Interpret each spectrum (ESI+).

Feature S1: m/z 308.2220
67.0547 8 C5H7+
69.0703 13 C5H9+
79.0545 10 C6H7+
81.0701 22 C6H9+
83.0857 8
86.0966 100 C5H12N+
91.0543 6 C7H7+
93.0700 49 C7H9+
95.0493 16 C6H7O+
95.0856 16 C7H11+
105.0700 6 C8H9+
107.0857 20 C8H11+
109.0650 7 C7H9O+
109.1014 9 C8H13+
119.0857 6 C9H11+
121.1014 12
123.1170 6 C9H15+
132.1021 84 C6H14NO2+
133.1013 21 C10H13+
135.0806 8
135.1170 35 C10H15+
149.1328 22 C11H17+
151.1120 6 C10H15O+
159.1171 7 C12H15+
177.1276 25 C12H17O+
262.2169 18 C17H28NO+ (loss of CH2O2)
273.1854 5
308.2223 24 C18H30NO3+ (precursor)
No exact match. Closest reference: JA-L-Ile, CCC=CCC1C(=O)CCC1CC(=O)NC(C(=O)O)C(C)CC ([M+H]+ 324.2169), shifted by -15.9949 (-O). So [M+H]+ of C18H29NO3. Probably one oxygen fewer (a deoxy form); the site is not known. The link is tentative. RT 3.8 min.

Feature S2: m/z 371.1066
70.0656 17 C4H8N+
86.0966 5 C5H12N+
116.0708 24 C5H10NO2+
132.1022 4
228.0481 100 C13H10NOS+
229.0516 14
256.0429 5 C14H10NO2S+
274.0536 22 C14H12NO3S+ (loss of C5H7NO)
275.0572 3
371.1065 11 C19H19N2O4S+ (precursor)
Tentative composition C19H19N2O4S+. Likely class: Carboxylic acids and derivatives. RT 3.8 min.

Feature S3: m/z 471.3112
71.0495 6 C4H7O+
81.0702 12 C6H9+
93.0700 13 C7H9+
95.0857 9 C7H11+
105.0700 7 C8H9+
107.0857 15 C8H11+
109.1013 10 C8H13+
119.0857 9 C9H11+
121.1014 10
125.0963 11 C8H13O+
133.1014 7 C10H13+
137.0964 6 C9H13O+
143.1069 11 C8H15O2+
145.1014 5 C11H13+
147.1171 9 C11H15+
149.0964 11 C10H13O+
159.1172 6 C12H15+
163.1120 6 C11H15O+
165.0913 100 C10H13O2+
165.1275 5 C11H17O+
166.0946 10
189.0912 5 C12H13O2+
203.1068 8 C13H15O2+
205.1226 14 C13H17O2+
217.1227 13 C14H17O2+
231.1383 13 C15H19O2+
261.1489 7 C16H21O3+
263.0817 7
Composition C29H43O5+; not identified further. RT 3.8 min.

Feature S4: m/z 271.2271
55.0548 41 C4H7+
57.0705 25 C4H9+
67.0547 40 C5H7+
69.0703 100 C5H9+
81.0702 75 C6H9+
83.0858 84 C6H11+
93.0700 28 C7H9+
95.0857 88 C7H11+
97.0649 15 C6H9O+
97.1014 92 C7H13+
105.0700 17
107.0857 33 C8H11+
109.1014 47 C8H13+
111.1170 35 C8H15+
119.0858 31
121.1014 61
123.1170 23 C9H15+
133.1014 43
135.1171 60 C10H15+
137.1327 15 C10H17+
139.1120 16 C9H15O+
147.1171 39
149.1328 17 C11H17+
161.1328 31
165.1277 16
217.1955 60
235.2060 35 C16H27O+ (loss of 2 H2O)
253.2166 19 C16H29O2+ (loss of H2O)
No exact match. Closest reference: FA 16:1 ([M+H]+ 255.2319), shifted by +15.9949 (+O). So [M+H]+ of C16H30O3. Suggests an extra oxygen (hydroxylated or oxidized form). Treat the relationship as a lead only. RT 3.8 min.

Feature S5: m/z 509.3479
69.0703 10 C5H9+
81.0701 15 C6H9+
93.0701 13 C7H9+
95.0856 15 C7H11+
107.0856 17 C8H11+
109.1014 18 C8H13+
119.0857 9 C9H11+
121.1013 13
125.0963 9 C8H13O+
127.1119 20 C8H15O+
133.1014 15 C10H13+
135.1170 14 C10H15+
145.1014 9 C11H13+
147.1171 9 C11H15+
151.0756 13 C9H11O2+
151.1118 9 C10H15O+
155.1070 9 C9H15O2+
159.1169 10 C12H15+
165.0547 10 C9H9O3+
165.0912 100 C10H13O2+
166.0945 9
182.0813 12
185.0421 11
191.1066 11 C12H15O2+
205.1226 16 C13H17O2+
231.1385 10 C15H19O2+
331.0818 12
347.2563 16
C29H49O7+; most likely C29H48O7 as [M+H]+. No structure assigned. RT 4.1 min.

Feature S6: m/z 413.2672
57.0704 3 C4H9+
67.0547 9 C5H7+
69.0702 6 C5H9+
72.0812 4
79.0545 4 C6H7+
81.0703 11 C6H9+
83.0858 4 C6H11+
85.0287 8 C4H5O2+
93.0700 4 C7H9+
95.0857 9 C7H11+
97.1013 5 C7H13+
98.9843 8
107.0856 6 C8H11+
109.1012 6 C8H13+
116.0710 4
121.1014 8
123.1168 4 C9H15+
133.1014 4 C10H13+
135.1170 5 C10H15+
149.1328 4 C11H17+
155.0106 21
209.1153 5 C10H18NaO3+
271.2273 13 C16H31O3+
272.2308 4
279.2318 4 C18H31O2+
315.2295 4 C19H32NaO2+ (loss of C5H6O2)
333.2405 14 C19H34NaO3+ (loss of C5H4O)
413.2667 100 C24H38NaO4+ (precursor)
Composition C24H38NaO4+; not identified further. Another ion of the same compound would help confirm this. RT 4.4 min.

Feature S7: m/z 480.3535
60.0449 29 C2H6NO+
67.0546 13 C5H7+
74.0603 24 C3H8NO+
81.0701 25 C6H9+
84.0446 25 C4H6NO+
85.0286 16 C4H5O2+
86.0602 33 C4H8NO+
93.0700 13 C7H9+
95.0857 27 C7H11+
97.0286 29 C5H5O2+
99.0440 11 C5H7O2+
102.0549 11 C4H8NO2+
107.0855 15 C8H11+
109.1013 20 C8H13+
119.0858 13 C9H11+
123.1170 13 C9H15+
126.0551 13 C6H8NO2+
151.0756 28 C9H11O2+
186.0763 12 C8H12NO4+
191.1065 15 C12H15O2+
203.0527 31
206.1025 100 C8H16NO5+
324.2902 15
342.3008 22 C20H40NO3+
444.3347 20
462.3430 41 C24H48NO7+ (loss of H2O)
463.3457 13
480.3550 23 C24H50NO8+ (precursor)
Composition C24H50NO8+; not identified further. RT 4.4 min.

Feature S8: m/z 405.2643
67.0546 11
81.0701 20
93.0700 13 C7H9+
95.0857 23 C7H11+
107.0857 16 C8H11+
109.1013 14 C8H13+
119.0857 11 C9H11+
121.1014 13
133.1013 11 C10H13+
145.1013 13 C11H13+
147.1171 15 C11H15+
159.1171 19 C12H15+
185.1326 11 C14H17+
195.1171 16 C15H15+
197.1326 12 C15H17+
203.1279 11
209.1328 13 C16H17+
211.1484 11 C16H19+
243.1384 17 C16H19O2+
305.2268 47 C23H29+
323.2374 51 C23H31O+ (loss of CH6O4)
324.2409 14
333.2219 20 C24H29O+ (loss of H8O4)
351.2325 100 C24H31O2+ (loss of 3 H2O)
352.2358 25
369.2430 62 C24H33O3+ (loss of 2 H2O)
370.2465 17
387.2533 18 C24H35O4+ (loss of H2O)
[M+H]+ of C24H36O5. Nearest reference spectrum 3a-7,12-diketo-cholanic-acid, CC(CCC(=O)O)C1CCC2C3C(=O)CC4CC(O)CCC4(C)C3CC(=O)C12C; the fit is partial, so an isomer is as likely. RT 3.7 min.

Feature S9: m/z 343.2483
67.0547 12 C5H7+
69.0703 13 C5H9+
79.0545 9 C6H7+
81.0701 26 C6H9+
83.0858 14 C6H11+
85.0286 30 C4H5O2+
93.0700 16 C7H9+
95.0856 26 C7H11+
97.1013 10 C7H13+
105.0336 71 C7H5O+
107.0857 20 C8H11+
109.1013 18 C8H13+
119.0857 9 C9H11+
121.1013 21
125.0962 14 C8H13O+
131.0857 8 C10H11+
133.1014 17 C10H13+
135.1170 12 C10H15+
147.1170 12 C11H15+
163.0756 100 C10H11O2+
164.0790 11
257.1902 10 C18H25O+ (loss of CH10O4)
275.2009 33 C18H27O2+ (loss of CH8O3)
284.0687 13
293.2114 42 C18H29O3+ (loss of CH6O2)
294.2153 9
299.0554 11
325.2377 8 C19H33O4+ (loss of H2O)
C19H35O5+; most likely C19H34O5 as [M+H]+. No structure assigned. RT 4.2 min.

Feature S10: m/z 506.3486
81.0702 10 C6H9+
93.0701 10 C7H9+
95.0857 9 C7H11+
105.0700 6 C8H9+
107.0857 15 C8H11+
109.1014 13 C8H13+
119.0858 9 C9H11+
121.1014 11
125.0964 12 C8H13O+
127.1120 23 C8H15O+
133.1014 17 C10H13+
137.0964 8 C9H13O+
143.1069 12 C8H15O2+
145.1015 9 C11H13+
147.1171 17 C11H15+
149.0965 7 C10H13O+
155.1069 13 C9H15O2+
159.1171 8 C12H15+
165.0913 100 C10H13O2+
166.0946 8
199.1484 6 C15H19+
203.1068 11 C13H15O2+
205.1227 46 C13H17O2+
217.1228 6 C14H17O2+
221.1176 11 C13H17O3+
231.1384 9 C15H19O2+
243.1384 14 C16H19O2+
453.3008 7 C29H41O4+ (loss of 2 H2O + NH3)
Composition C29H48NO6+; not identified further. RT 4.3 min.

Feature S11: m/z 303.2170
67.0547 7 C5H7+
69.0703 5 C5H9+
79.0545 6 C6H7+
81.0701 12 C6H9+
83.0857 6 C6H11+
91.0544 5 C7H7+
93.0700 15 C7H9+
95.0856 10 C7H11+
107.0857 14 C8H11+
109.0650 4
109.1014 7 C8H13+
119.0858 8 C9H11+
121.1014 33
131.0858 7 C10H11+
133.1014 10 C10H13+
135.1170 13 C10H15+
137.0601 5
137.0964 12
147.1171 8 C11H15+
149.0964 9
151.1120 10
153.0912 8
180.1021 14
213.1639 10 C16H21+ (loss of H10O5)
231.1747 12 C16H23O+ (loss of H8O4)
249.1852 100 C16H25O2+ (loss of 3 H2O)
250.1886 17
267.1960 8 C16H27O3+ (loss of 2 H2O)
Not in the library, but it fragments like 13,14-dihydro Prostaglandin F1-alpha (CCCCCC(O)CCC1C(O)CC(O)C1CCCCCCC(=O)O) offset by -56.0626 = -C4H8. Formula C16H30O5, [M+H]+. The link is tentative. RT 3.8 min.

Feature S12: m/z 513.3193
86.0968 1
95.0857 1
107.0857 1 C8H11+
109.1013 1 C8H13+
121.1013 1
126.0221 3
165.0914 21 C10H13O2+
166.0944 2
209.1151 8 C10H18NaO3+
219.1745 1 C15H23O+
327.1936 28 C19H28NaO3+
328.1970 5
344.1904 1
495.3077 2 C29H44NaO5+ (loss of H2O)
513.3193 100 C29H46NaO6+ (precursor)
C29H46NaO6+; most likely C29H46O6 as [M+Na]+. No structure assigned. RT 4.4 min.

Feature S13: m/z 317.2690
55.0548 33 C4H7+
57.0704 29 C4H9+
67.0547 26 C5H7+
69.0703 82 C5H9+
71.0859 13 C5H11+
81.0702 56 C6H9+
83.0858 84 C6H11+
93.0700 17 C7H9+
95.0857 57 C7H11+
97.0649 12 C6H9O+
97.1013 100 C7H13+
107.0857 22 C8H11+
109.1014 37 C8H13+
111.1170 45 C8H15+
119.0857 16 C9H11+
121.1013 33
123.1170 21 C9H15+
133.1014 26 C10H13+
135.1170 29 C10H15+
147.1171 23 C11H15+
149.1328 28 C11H17+
151.1120 13 C10H15O+
161.1328 22 C12H17+
163.1484 21 C12H19+
175.1485 17
245.2267 41 C18H29+ (loss of H8O4)
263.2373 47 C18H31O+ (loss of 3 H2O)
281.2479 31 C18H33O2+ (loss of 2 H2O)
C18H37O4+; most likely C18H36O4 as [M+H]+. No structure assigned. RT 4.3 min.

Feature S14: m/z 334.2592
67.0547 4 C5H7+
79.0545 4 C6H7+
81.0702 7 C6H9+
83.0858 6 C6H11+
93.0701 8 C7H9+
95.0857 8 C7H11+
107.0857 8 C8H11+
119.0857 5 C9H11+
121.1014 24
131.0858 6 C10H11+
133.1014 9 C10H13+
135.1171 11 C10H15+
137.0964 10 C9H13O+
147.1171 9 C11H15+
149.0964 6 C10H13O+
151.1120 12 C10H15O+
153.0912 7 C9H13O2+
165.0913 11 C10H13O2+
203.1068 4
203.1799 5 C15H23+
213.1640 12
231.1748 14 C16H23O+
249.1853 100 C16H25O2+ (loss of CH11NO3)
250.1887 18
263.2011 8 C17H27O2+ (loss of H9NO3)
281.2116 73 C17H29O3+ (loss of 2 H2O + NH3)
282.2150 15
299.2221 6 C17H31O4+ (loss of H2O + NH3)
C17H36NO5+; most likely C17H32O5 as [M+NH4]+. No structure assigned. RT 4.4 min.

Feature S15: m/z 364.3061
55.0548 8 C4H7+
67.0546 28 C5H7+
69.0703 15 C5H9+
72.0811 86
81.0701 56 C6H9+
83.0857 11 C6H11+
89.1075 8
91.0543 8 C7H7+
93.0700 16 C7H9+
95.0856 56 C7H11+
97.1013 11 C7H13+
107.0856 14 C8H11+
109.1013 38 C8H13+
119.0857 13 C9H11+
121.1013 21
123.1169 22 C9H15+
133.1014 15 C10H13+
135.1169 15 C10H15+
137.1326 8 C10H17+
147.1169 13 C11H15+
149.1327 11 C11H17+
161.1327 14 C12H17+
243.2111 12
261.2214 30 C18H29O+
279.2321 100 C18H31O2+ (loss of CH11NO3)
280.2354 20
297.2428 23 C18H33O3+ (loss of CH9NO2)
348.2901 47
Composition C19H42NO5+; not identified further. Likely class: Fatty Acyls. RT 4.2 min.

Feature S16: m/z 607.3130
124.0759 7 C7H10NO+
148.0759 21 C9H10NO+
166.0865 100 C9H12NO2+
167.0897 9
180.1021 50 C10H14NO2+
181.1054 6
273.1602 4 C16H21N2O2+
287.1393 8 C16H19N2O3+
291.1706 17 C16H23N2O3+
303.1706 17 C17H23N2O3+
304.1741 4
305.1500 10 C16H21N2O4+
Composition C33H43N4O7+; not identified further. Likely class: Tetrapyrroles and derivatives. RT 3.7 min.

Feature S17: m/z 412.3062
81.0702 3
107.0857 4 C8H11+
118.0865 10
147.1171 4
159.1172 7 C12H15+
171.1171 5 C13H15+
185.1329 3
199.1484 4
213.1278 6 C15H17O+
213.1641 6 C16H21+
231.1384 5
281.2271 7 C21H29+
305.2268 5
323.2375 12 C23H31O+ (loss of H11NO4)
324.2409 3
341.2482 100 C23H33O2+ (loss of H9NO3)
342.2515 27
359.2586 31 C23H35O3+ (loss of 2 H2O + NH3)
360.2621 8
Composition C23H42NO5+; not identified further. Likely class: Steroids and steroid derivatives. RT 3.8 min.

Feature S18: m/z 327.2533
67.0546 70 C5H7+
69.0703 43 C5H9+
71.0859 47 C5H11+
79.0545 42 C6H7+
81.0701 84 C6H9+
83.0858 41 C6H11+
93.0700 60 C7H9+
95.0856 100 C7H11+
97.0650 25 C6H9O+
97.1013 33 C7H13+
99.0806 27 C6H11O+
107.0856 65 C8H11+
109.0651 26 C7H9O+
109.1014 60 C8H13+
111.0807 25 C7H11O+
119.0856 30 C9H11+
121.1013 87
125.0962 40 C8H13O+
133.1015 33 C10H13+
135.1170 80 C10H15+
139.1119 37 C9H15O+
147.1169 32 C11H15+
149.1326 31 C11H17+
275.2010 62 C18H27O2+ (loss of CH8O2)
277.2167 63
293.2116 44 C18H29O3+ (loss of CH6O)
295.2273 61
310.2373 43
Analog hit: FA 18:2;O3 | [M+H-H2O]+ | delta +16.0313 | +CH4. Ion formula C19H35O4+. The link is tentative. RT 4.1 min.

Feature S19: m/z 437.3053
71.0495 5 C4H7O+
81.0701 7 C6H9+
93.0701 8 C7H9+
95.0857 7 C7H11+
105.0702 5 C8H9+
107.0857 7 C8H11+
109.1014 13 C8H13+
119.0857 6 C9H11+
121.1013 10
127.1120 6 C8H15O+
131.0858 4 C10H11+
133.1013 8 C10H13+
137.0964 5 C9H13O+
145.1014 7 C11H13+
147.1170 8 C11H15+
149.1327 5 C11H17+
159.1171 8 C12H15+
165.0913 100 C10H13O2+
166.0946 9
187.1482 6 C14H19+
189.0911 5 C12H13O2+
191.1069 4 C12H15O2+
199.1485 5 C15H19+
203.1069 8 C13H15O2+
205.1226 24 C13H17O2+
206.1260 4
243.1384 5 C16H19O2+
437.3048 5 C29H41O3+ (precursor)
Composition C29H41O3+; not identified further. RT 4.4 min.

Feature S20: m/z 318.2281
67.0547 19 C5H7+
81.0701 41 C6H9+
83.0858 10 C6H11+
85.0286 15 C4H5O2+
93.0700 10 C7H9+
95.0856 46 C7H11+
97.1013 10 C7H13+
107.0857 11 C8H11+
109.1013 35 C8H13+
119.0857 9 C9H11+
121.1013 23
123.0807 9 C8H11O+
123.1171 14 C9H15+
133.1013 11 C10H13+
135.1170 25 C10H15+
137.0964 14 C9H13O+
139.0756 33 C8H11O2+
145.1013 12 C11H13+
153.0912 17 C9H13O2+
201.1639 58 C15H21+
202.1674 9
219.1747 48 C15H23O+ (loss of CH9NO4)
237.1852 100 C15H25O2+ (loss of CH7NO3)
238.1885 20
247.1699 12 C16H23O2+ (loss of H9NO3)
265.1801 45 C16H25O3+ (loss of 2 H2O + NH3)
266.1837 9
283.1909 22 C16H27O4+ (loss of H2O + NH3)
C16H32NO5+; most likely C16H28O5 as [M+NH4]+. No structure assigned. RT 3.9 min.

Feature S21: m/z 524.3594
71.0495 12 C4H7O+
81.0701 16 C6H9+
85.0286 23 C4H5O2+
93.0700 14 C7H9+
95.0856 14 C7H11+
107.0857 21 C8H11+
109.1013 21 C8H13+
119.0857 10 C9H11+
121.1013 17
123.1170 25 C9H15+
125.0964 12 C8H13O+
127.1119 56 C8H15O+
133.1013 14 C10H13+
135.1169 9 C10H15+
137.0963 13 C9H13O+
143.1068 14 C8H15O2+
145.1015 11 C11H13+
147.1169 13 C11H15+
149.0965 9 C10H13O+
151.0757 10 C9H11O2+
155.1069 31 C9H15O2+
165.0912 100 C10H13O2+
166.0947 11
203.1067 13 C13H15O2+
205.1226 53 C13H17O2+
221.1173 16 C13H17O3+
243.1386 9 C16H19O2+
453.2999 13 C29H41O4+ (loss of H9NO3)
C29H50NO7+; most likely C29H46O7 as [M+NH4]+. No structure assigned. RT 4.2 min.

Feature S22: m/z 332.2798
67.0546 32 C5H7+
69.0703 12 C5H9+
81.0701 65 C6H9+
83.0857 11 C6H11+
85.0650 8 C5H9O+
93.0700 11 C7H9+
95.0856 62 C7H11+
97.1013 10 C7H13+
107.0856 12 C8H11+
109.1014 41 C8H13+
119.0857 8 C9H11+
121.1013 21
123.1170 29 C9H15+
133.1013 8 C10H13+
135.1170 14 C10H15+
137.1327 9 C10H17+
147.1170 12 C11H15+
149.0599 81
149.1327 8 C11H17+
155.1068 9 C9H15O2+
161.1327 12 C12H17+
173.1174 9 C9H17O3+
243.2110 13 C18H27+ (loss of H11NO4)
261.2216 35 C18H29O+ (loss of H9NO3)
279.2322 100 C18H31O2+ (loss of 2 H2O + NH3)
280.2356 20
297.2428 32 C18H33O3+ (loss of H2O + NH3)
298.2462 7
C18H38NO4+; most likely C18H34O4 as [M+NH4]+. No structure assigned. RT 4.5 min.

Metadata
Organism: Mus musculus
Instrument: Q Exactive
Sample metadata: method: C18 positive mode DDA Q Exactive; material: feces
Dataset: Maternal Infant Mouse Antibiotics
Repository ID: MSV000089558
